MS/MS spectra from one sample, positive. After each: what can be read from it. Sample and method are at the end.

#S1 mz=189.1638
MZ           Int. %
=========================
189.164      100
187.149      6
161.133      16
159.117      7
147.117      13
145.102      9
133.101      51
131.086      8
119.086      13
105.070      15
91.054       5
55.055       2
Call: Main product ions: 161.133 C12H17+, 133.101 C10H13+, 105.070 C8H9+. Composition C14H21+; not identified further. Estimated probability 1.00. tR 1087 s.
Chance of each structure for C14H22O [M+H-H2O]+: 2,6-Di-tert-butylphenol, CC(C)(C)c1cccc(C(C)(C)C)c1O 0.37; other 0.63

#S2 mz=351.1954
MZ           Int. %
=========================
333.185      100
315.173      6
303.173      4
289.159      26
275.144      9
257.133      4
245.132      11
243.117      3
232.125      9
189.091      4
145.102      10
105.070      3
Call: Peaks explained: 333.185 C23H25O2+, 289.159 C21H21O+, 275.144 C20H19O+, 245.132 C19H17+, 189.091 C12H13O2+, 145.102 C11H13+. Composition C23H27O3+; not identified further. Estimated probability 0.93. tR 1088 s.

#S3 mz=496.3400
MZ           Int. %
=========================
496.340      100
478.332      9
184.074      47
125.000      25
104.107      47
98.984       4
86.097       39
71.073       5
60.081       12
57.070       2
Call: [M+H]+ of LPC 16:0, C24H50NO7P (rule-based lipid annotation). tR 1090 s.

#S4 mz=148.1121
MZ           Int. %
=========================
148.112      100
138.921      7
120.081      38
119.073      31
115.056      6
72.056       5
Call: C10H14N+; most likely C10H13N as [M+H]+. No structure assigned. Estimated probability 0.93. tR 1090 s.

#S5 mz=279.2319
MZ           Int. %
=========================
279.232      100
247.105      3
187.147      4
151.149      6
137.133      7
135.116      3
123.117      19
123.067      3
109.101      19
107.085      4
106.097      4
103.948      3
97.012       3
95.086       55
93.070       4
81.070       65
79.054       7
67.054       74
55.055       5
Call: Fragments: 109.101 C8H13+, 95.086 C7H11+, 81.070 C6H9+, 67.054 C5H7+. Composition C18H31O2+; not identified further. Class: Fatty Acyls. Estimated probability 1.00. tR 1091 s.

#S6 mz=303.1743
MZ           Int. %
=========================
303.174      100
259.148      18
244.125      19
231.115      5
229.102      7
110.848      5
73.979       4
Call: Composition C22H23O+; not identified further. Estimated probability 0.98. tR 1091 s.

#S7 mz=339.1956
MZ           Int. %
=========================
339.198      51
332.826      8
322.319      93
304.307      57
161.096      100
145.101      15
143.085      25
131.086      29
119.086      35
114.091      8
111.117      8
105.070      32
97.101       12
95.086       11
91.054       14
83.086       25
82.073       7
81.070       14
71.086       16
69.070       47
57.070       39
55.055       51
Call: Composition C22H27O3+; not identified further. Another ion of the same compound would help confirm this. Estimated probability 0.93. tR 1092 s.

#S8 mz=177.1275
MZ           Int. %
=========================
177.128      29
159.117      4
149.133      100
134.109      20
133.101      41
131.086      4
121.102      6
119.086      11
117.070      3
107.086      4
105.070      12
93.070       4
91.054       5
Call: Composition C12H17O+; not identified further. Class: Benzene and substituted derivatives. Estimated probability 1.00. tR 1093 s.

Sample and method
Organism: Camellia sinensis
Acquired on: Thermo Q-Exactive Focus
Time: 3 years storage
Treatment: Dark brick tea
Material: dark tea leaves
Factory: Hunan Baishaxi Tea Factory Co. Ltd
Project: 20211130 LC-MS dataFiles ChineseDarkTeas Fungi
Tags: Chinese dark teas, fungi
Accession: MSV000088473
